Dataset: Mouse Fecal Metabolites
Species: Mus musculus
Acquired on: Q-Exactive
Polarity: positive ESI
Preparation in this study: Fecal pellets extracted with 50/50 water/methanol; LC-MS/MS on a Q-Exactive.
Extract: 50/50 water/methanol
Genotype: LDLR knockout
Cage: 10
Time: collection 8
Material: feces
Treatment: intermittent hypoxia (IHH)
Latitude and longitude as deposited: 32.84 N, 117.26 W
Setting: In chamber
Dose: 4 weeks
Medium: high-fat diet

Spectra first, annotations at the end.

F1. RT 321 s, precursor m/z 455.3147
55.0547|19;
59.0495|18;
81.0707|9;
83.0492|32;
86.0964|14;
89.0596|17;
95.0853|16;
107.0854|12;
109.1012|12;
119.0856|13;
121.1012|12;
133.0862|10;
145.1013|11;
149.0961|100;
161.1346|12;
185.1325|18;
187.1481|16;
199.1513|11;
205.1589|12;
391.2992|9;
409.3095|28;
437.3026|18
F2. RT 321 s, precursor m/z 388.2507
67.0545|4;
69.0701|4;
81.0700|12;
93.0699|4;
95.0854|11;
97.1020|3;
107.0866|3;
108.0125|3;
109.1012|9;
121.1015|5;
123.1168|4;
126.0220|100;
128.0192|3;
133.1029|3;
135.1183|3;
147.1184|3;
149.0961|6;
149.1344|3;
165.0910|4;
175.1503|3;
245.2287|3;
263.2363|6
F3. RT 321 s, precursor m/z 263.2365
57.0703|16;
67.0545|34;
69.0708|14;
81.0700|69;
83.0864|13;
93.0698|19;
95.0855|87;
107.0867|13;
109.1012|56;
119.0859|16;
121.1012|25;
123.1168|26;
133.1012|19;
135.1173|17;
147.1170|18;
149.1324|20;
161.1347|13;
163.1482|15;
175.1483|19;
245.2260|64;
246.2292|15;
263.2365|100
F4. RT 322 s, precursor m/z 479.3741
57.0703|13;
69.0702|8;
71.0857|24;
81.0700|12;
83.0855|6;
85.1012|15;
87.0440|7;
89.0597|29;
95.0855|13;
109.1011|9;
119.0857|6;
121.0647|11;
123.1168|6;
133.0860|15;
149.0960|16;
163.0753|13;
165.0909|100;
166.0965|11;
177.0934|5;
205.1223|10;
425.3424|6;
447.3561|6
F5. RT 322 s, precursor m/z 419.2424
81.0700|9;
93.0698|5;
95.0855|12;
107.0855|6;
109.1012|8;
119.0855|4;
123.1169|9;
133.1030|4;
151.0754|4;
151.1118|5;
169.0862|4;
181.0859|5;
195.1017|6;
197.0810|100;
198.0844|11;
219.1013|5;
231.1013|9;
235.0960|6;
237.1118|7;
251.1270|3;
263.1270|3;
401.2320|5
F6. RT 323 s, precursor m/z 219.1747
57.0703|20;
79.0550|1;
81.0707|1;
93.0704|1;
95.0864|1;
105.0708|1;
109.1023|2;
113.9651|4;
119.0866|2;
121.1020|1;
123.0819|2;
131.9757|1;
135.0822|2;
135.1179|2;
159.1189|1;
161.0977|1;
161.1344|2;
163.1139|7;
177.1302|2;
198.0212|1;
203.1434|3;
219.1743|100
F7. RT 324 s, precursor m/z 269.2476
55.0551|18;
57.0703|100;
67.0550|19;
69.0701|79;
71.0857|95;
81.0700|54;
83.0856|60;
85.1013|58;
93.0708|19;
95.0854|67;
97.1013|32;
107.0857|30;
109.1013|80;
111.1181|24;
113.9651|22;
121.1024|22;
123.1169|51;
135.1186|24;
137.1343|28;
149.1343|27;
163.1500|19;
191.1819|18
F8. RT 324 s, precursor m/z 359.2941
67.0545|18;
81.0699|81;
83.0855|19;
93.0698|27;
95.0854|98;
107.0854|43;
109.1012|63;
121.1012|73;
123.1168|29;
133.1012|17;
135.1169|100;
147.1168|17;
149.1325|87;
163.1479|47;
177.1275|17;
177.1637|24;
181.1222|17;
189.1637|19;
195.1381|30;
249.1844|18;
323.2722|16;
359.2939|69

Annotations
F1 (455.3147): Formula only (level 4): ion C29H43O4+; adduct uncertain.
Peaks:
- 437.3026 C29H41O3+ loss of H2O
- 409.3095 C28H41O2+ loss of CH2O2
- 391.2992 C28H39O+ loss of CH2O2 + H2O
- 205.1589 C14H21O+
- 187.1481 C14H19+
- 185.1325 C14H17+
- 149.0961 C10H13O+
- 145.1013 C11H13+
- 121.1012 C9H13+
- 119.0856 C9H11+
- 109.1012 C8H13+
- 107.0854 C8H11+
- 95.0853 C7H11+
- 83.0492 C5H7O+
- 81.0707 C6H9+
- 59.0495 C3H7O+
- 55.0547 C4H7+
F2 (388.2507): [M+H]+ of FA 18:2 amide of taurine, C20H37NO4S; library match, given at the level the spectrum supports. (N-acyl amide).
Peaks:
- 263.2363 C18H31O+
- 245.2287 C15H33S+
- 175.1503 C10H23S+
- 126.0220 C2H8NO3S+
- 123.1168 C9H15+
- 121.1015 C9H13+
- 109.1012 C8H13+
- 108.0125 C2H6NO2S+
- 107.0866 C8H11+
- 97.1020 C7H13+
- 95.0854 C7H11+
- 93.0699 C7H9+
- 81.0700 C6H9+
F3 (263.2365): Composition C18H31O+; not identified further. Class: Fatty Acyls. Estimated probability 1.00.
Peaks:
- 263.2365 C18H31O+ (precursor)
- 245.2260 C18H29+ loss of H2O
- 175.1483 C13H19+ loss of C5H12O
- 163.1482 C12H19+
- 149.1324 C11H17+
- 147.1170 C11H15+
- 135.1173 C10H15+
- 133.1012 C10H13+
- 123.1168 C9H15+
- 121.1012 C9H13+
- 119.0859 C9H11+
- 109.1012 C8H13+
- 107.0867 C8H11+
- 95.0855 C7H11+
- 93.0698 C7H9+
- 83.0864 C6H11+
- 81.0700 C6H9+
- 69.0708 C5H9+
- 67.0545 C5H7+
- 57.0703 C4H9+
F4 (479.3741): Likely formula C29H50O5 ([M+H]+, ion C29H51O5+). Class: Prenol lipids.
Peaks:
- 425.3424 C29H45O2+ loss of 3 H2O
- 205.1223 C13H17O2+
- 165.0909 C10H13O2+
- 163.0753 C10H11O2+
- 149.0960 C10H13O+
- 123.1168 C9H15+
- 121.0647 C8H9O+
- 119.0857 C9H11+
- 109.1011 C8H13+
- 95.0855 C7H11+
- 87.0440 C4H7O2+
- 85.1012 C6H13+
- 83.0855 C6H11+
- 81.0700 C6H9+
- 71.0857 C5H11+
- 69.0702 C5H9+
- 57.0703 C4H9+
Candidates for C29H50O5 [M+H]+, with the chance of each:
- Cc1c(C)c2c(c(C)c1O)CCC(C)(CCCC(C)CCCC(C)(O)CCC(O)C(C)(C)O)O2 30%
- Cc1c(C)c2c(c(C)c1O)CCC(C)(CCCC(CO)CCCC(CO)CCCC(C)CO)O2 12%
- CCC(O)C(O)CCC(C)(O)CCCC(C)CCCC1(C)CCc2c(C)c(O)c(C)c(C)c2O1 6%
- not listed 52%
F5 (419.2424): Composition C24H35O6+; not identified further. Class: Prenol lipids. Estimated probability 0.99.
Peaks:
- 401.2320 C24H33O5+ loss of H2O
- 237.1118 C13H17O4+
- 235.0960 C13H15O4+
- 231.1013 C14H15O3+
- 219.1013 C13H15O3+
- 197.0810 C10H13O4+
- 195.1017 C11H15O3+
- 181.0859 C10H13O3+
- 169.0862 C9H13O3+
- 151.1118 C10H15O+
- 151.0754 C9H11O2+
- 123.1169 C9H15+
- 109.1012 C8H13+
- 107.0855 C8H11+
- 95.0855 C7H11+
- 93.0698 C7H9+
- 81.0700 C6H9+
F6 (219.1747): Likely formula C15H22O ([M+H]+, ion C15H23O+). Estimated probability 0.91.
Peaks:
- 219.1743 C15H23O+ (precursor)
- 203.1434 C14H19O+ loss of CH4
- 135.1179 C10H15+ loss of C5H8O
- 121.1020 C9H13+ loss of C6H10O
- 119.0866 C9H11+
- 109.1023 C8H13+
- 95.0864 C7H11+
- 93.0704 C7H9+
- 79.0550 C6H7+
- 57.0703 C4H9+
Candidates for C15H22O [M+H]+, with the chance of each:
- 3,5-Di-tert-butylbenzaldehyde, CC(C)(C)c1cc(C=O)cc(C(C)(C)C)c1 45%
- not listed 55%
F7 (269.2476): Composition C17H33O2+; not identified further. Estimated probability 1.00.
Peaks:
- 123.1169 C9H15+
- 109.1013 C8H13+
- 107.0857 C8H11+
- 97.1013 C7H13+
- 95.0854 C7H11+
- 93.0708 C7H9+
- 85.1013 C6H13+
- 83.0856 C6H11+
- 81.0700 C6H9+
- 71.0857 C5H11+
- 69.0701 C5H9+
- 67.0550 C5H7+
- 57.0703 C4H9+
- 55.0551 C4H7+
F8 (359.2941): Level 2: Lithocholic acid | C24H40O3 | [M+H-H2O]+ | CC12CCC(O)CC1CCC1C2CCC2(C)C(C(C)CCC(=O)O)CCC12. Compound class: Steroids and steroid derivatives.
Peaks:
- 359.2939 C24H39O2+ (precursor)
- 323.2722 C24H35+ loss of 2 H2O
- 249.1844 C16H25O2+
- 195.1381 C12H19O2+
- 189.1637 C14H21+
- 181.1222 C11H17O2+
- 177.1637 C13H21+
- 177.1275 C12H17O+
- 163.1479 C12H19+
- 149.1325 C11H17+
- 147.1168 C11H15+
- 135.1169 C10H15+
- 133.1012 C10H13+
- 123.1168 C9H15+
- 121.1012 C9H13+
- 109.1012 C8H13+
- 107.0854 C8H11+
- 95.0854 C7H11+
- 93.0698 C7H9+
- 83.0855 C6H11+
- 81.0699 C6H9+
- 67.0545 C5H7+
